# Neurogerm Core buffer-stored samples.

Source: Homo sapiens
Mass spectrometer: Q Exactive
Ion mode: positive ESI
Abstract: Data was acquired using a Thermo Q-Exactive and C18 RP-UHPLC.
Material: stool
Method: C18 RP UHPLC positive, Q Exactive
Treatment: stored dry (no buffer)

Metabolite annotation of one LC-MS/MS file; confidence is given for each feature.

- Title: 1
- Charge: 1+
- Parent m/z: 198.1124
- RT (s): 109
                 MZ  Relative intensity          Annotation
            74.0967                  17           C4H12N+
            85.0648                  10            C5H9O+
           106.9917                  11
           125.0024                  26
           138.0550                  10          C7H8NO2+
           152.0710                  17         C8H10NO2+
           152.1069                  80          C9H14NO+
           153.0915                  16          C9H13O2+
           158.0027                  16
           174.9848                  20
           176.0130                  11
           180.0652                  22
           181.0856                  24         C10H13O3+
           198.1122                 100         precursor
Assignment: Ion formula C10H16NO3+; adduct and structure open.

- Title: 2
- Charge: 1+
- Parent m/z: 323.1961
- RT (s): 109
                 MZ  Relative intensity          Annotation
            70.0655                  23            C4H8N+
            72.0811                  36           C4H10N+
            84.0808                  67           C5H10N+
            86.0964                  61           C5H12N+
           107.0491                  64            C7H7O+
           116.0707                  17         C5H10NO2+
           129.1022                  74         C6H13N2O+
           130.0862                  31         C6H12NO2+
           147.1128                  20        C6H15N2O2+
           178.0862                  23        C10H12NO2+
           217.1547                 100       C10H21N2O3+
           225.1203                  29
           305.1479                  13
           323.1981                  19         precursor
Assignment: Ion C17H27N2O4+, likely [M+H]+ of C17H26N2O4; structure open.

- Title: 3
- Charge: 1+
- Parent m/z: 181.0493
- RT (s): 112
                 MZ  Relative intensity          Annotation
           111.0440                  38           C6H7O2+
           111.9684                   7
           135.0440                   3
           136.0755                   3
           139.0389                 100           C7H7O3+
           139.9818                   4
           140.0426                   6
           145.0282                   4
           163.0390                  21           C9H7O3+
           164.0702                   5
Assignment: Ion C9H9O4+, likely [M+H]+ of C9H8O4; structure open.

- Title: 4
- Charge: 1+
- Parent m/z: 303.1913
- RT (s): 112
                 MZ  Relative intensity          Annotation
            70.0653                  20            C4H8N+
            72.0809                  14           C4H10N+
            84.0808                  44           C5H10N+
            86.0964                  49           C5H12N+
            98.0964                  27           C6H12N+
           112.0756                  27          C6H10NO+
           130.0862                  41         C6H12NO2+
           142.0862                  20         C7H12NO2+
           144.1019                 100         C7H14NO2+
           157.1334                  38         C8H17N2O+
           175.1075                  22        C7H15N2O3+
           205.1180                  26        C8H17N2O4+
           257.1855                  18       C13H25N2O3+
           303.1910                  27         precursor
Assignment: Ion C14H27N2O5+, likely [M+H]+ of C14H26N2O5; structure open.

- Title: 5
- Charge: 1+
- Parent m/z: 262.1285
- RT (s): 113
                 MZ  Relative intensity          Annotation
            70.0653                  17            C4H8N+
            72.0810                  59           C4H10N+
            81.0336                  40            C5H5O+
            84.0810                  16           C5H10N+
            86.0965                  43           C5H12N+
           116.0707                  56         C5H10NO2+
           118.0861                  28         C5H12NO2+
           120.0807                  54           C8H10N+
           127.0394                  16           C6H7O3+
           146.1173                  20         C7H16NO2+
           180.1019                 100        C10H14NO2+
           188.0706                  17
           201.1235                  14
           226.1070                  20        C11H16NO4+
Assignment: Ion C11H20NO6+, likely [M+H]+ of C11H19NO6; structure open.
Possible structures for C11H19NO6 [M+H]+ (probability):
CC(C)C(NC(=O)CC(C)(O)CC(=O)O)C(=O)O (in silico) 13%
other 87%

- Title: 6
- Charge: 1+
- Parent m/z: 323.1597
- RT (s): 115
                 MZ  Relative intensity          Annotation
            70.0654                  23            C4H8N+
            72.0810                  19           C4H10N+
            84.0808                  64           C5H10N+
            86.0965                  41           C5H12N+
           107.0490                  12            C7H7O+
           129.1022                  21         C6H13N2O+
           130.0863                  39         C6H12NO2+
           132.0806                  23           C9H10N+
           177.0539                  17          C10H9O3+
           178.0863                 100        C10H12NO2+
           217.1539                   8
           305.1491                  11       C16H21N2O4+
           306.1809                  16
           323.1593                  45         precursor
Assignment: Ion C16H23N2O5+, likely [M+H]+ of C16H22N2O5; structure open. Likely class: Carboxylic acids and derivatives.
Possible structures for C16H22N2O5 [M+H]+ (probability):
CC(C)C(NC(=O)C(Cc1ccccc1)NCC(=O)O)C(=O)O (in silico) 17%
CC(C)C(NC(=O)CNC(Cc1ccccc1)C(=O)O)C(=O)O 6%
CC(C)C(NC(=O)C(N)C(Cc1ccccc1)C(=O)O)C(=O)O 4%
other 73%

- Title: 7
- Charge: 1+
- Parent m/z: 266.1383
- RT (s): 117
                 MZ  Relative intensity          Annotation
            72.0810                   4
            80.0496                   4
            84.0444                   6
            84.0808                   4
            86.0965                   9
            91.0542                 100             C7H7+
           102.0549                   4
           114.0912                   7
           119.0855                  51            C9H11+
           130.0498                  10          C5H8NO3+
           131.1178                   5
           148.0604                  10         C5H10NO4+
           247.0710                   5
           266.1373                  34         precursor
Assignment: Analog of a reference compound (CC(Cc1ccccc1)NCC(O)C(O)C(O)CO); mass difference -4.0313, -H4. 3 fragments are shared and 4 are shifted. So [M+H]+ of C14H19NO4. The formula is firmer than the structure.

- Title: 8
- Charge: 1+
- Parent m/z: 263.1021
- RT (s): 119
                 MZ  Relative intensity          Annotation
            70.0654                   6            C4H8N+
           116.0706                  32         C5H10NO2+
           120.0807                  26           C8H10N+
           130.0652                  12            C9H8N+
           157.0761                 100          C10H9N2+
           158.0600                  15          C10H8NO+
           158.0795                   5
           175.0866                  56        C10H11N2O+
           176.0901                   3
           203.0815                  23       C11H11N2O2+
           217.0976                   7       C12H13N2O2+
           221.0921                  25       C11H13N2O3+
           245.0921                  10       C13H13N2O3+
           263.1024                   6         precursor
Assignment: Ion C13H15N2O4+, likely [M+H]+ of C13H14N2O4; structure open.
Possible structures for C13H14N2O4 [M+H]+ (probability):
CC(=O)N1C(C(=O)O)CC2(O)c3ccccc3NC12 40%
2-acetamido-3-(2-oxo-1,3-dihydroindol-3-yl)propanoic acid, CC(=O)NC(CC1C(=O)Nc2ccccc21)C(=O)O 16%
other 44%

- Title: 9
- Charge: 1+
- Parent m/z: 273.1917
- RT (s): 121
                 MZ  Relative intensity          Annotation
            60.0561                   5
            70.0654                  18            C4H8N+
            72.0810                   4           C4H10N+
            86.0965                   6
           112.0869                   9          C5H10N3+
           113.0709                   5          C5H9N2O+
           115.0866                  15         C5H11N2O+
           116.0706                  15         C5H10NO2+
           158.0925                  39        C6H12N3O2+
           175.1190                  26        C6H15N4O2+
           213.1598                   7       C11H21N2O2+
           214.1437                  17        C11H20NO3+
           256.1653                  16       C12H22N3O3+
           273.1917                 100         precursor
Assignment: [M+H]+, C12H24N4O3, CCCCCC(=O)NC(CCCN=C(N)N)C(=O)O, Arg-C6:0 [level 2]

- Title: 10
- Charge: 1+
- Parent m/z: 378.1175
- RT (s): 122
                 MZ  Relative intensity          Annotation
            70.0654                  20
            72.0811                   8
            74.0603                   7
            84.0809                  15
            86.0965                  20
           116.0706                   6
           147.0441                  36           C9H7O2+
           163.0392                  14           C9H7O3+
           201.1234                  19
           207.0649                  10         C11H11O4+
           242.0577                  10
           255.0651                  61         C15H11O4+
           301.0699                 100         C16H13O6+
           302.0737                   8
Assignment: Ion formula C18H20NO8+; adduct and structure open.

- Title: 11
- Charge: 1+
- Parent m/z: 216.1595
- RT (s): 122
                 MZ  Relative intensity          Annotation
            70.0654                  46            C4H8N+
            72.0810                  24           C4H10N+
            84.0808                  24           C5H10N+
            85.0648                  13            C5H9O+
            86.0964                  21           C5H12N+
           116.0705                  26         C5H10NO2+
           135.1167                  15           C10H15+
           146.1175                  15         C7H16NO2+
           170.0270                  15
           170.1176                  37         C9H16NO2+
           180.1383                  67         C11H18NO+
           198.0222                  27
           198.1489                 100        C11H20NO2+
           216.1589                  93         precursor
Assignment: Ion C11H22NO3+, likely [M+H]+ of C11H21NO3; structure open.

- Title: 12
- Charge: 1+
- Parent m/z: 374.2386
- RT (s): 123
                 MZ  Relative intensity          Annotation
            57.0339                  10            C3H5O+
            70.0653                  15
            72.0810                  26
            84.0808                  20
            86.0965                  39
            89.0597                 100           C4H9O2+
           101.0598                  23           C5H9O2+
           129.1020                  12
           133.0859                  64          C6H13O3+
           145.0858                  11          C7H13O3+
           165.0545                  18           C9H9O3+
           177.1125                  19          C8H17O4+
           195.1232                  10          C8H19O5+
           357.2120                  36         C15H33O9+
Assignment: Ion formula C15H36NO9+; adduct and structure open.
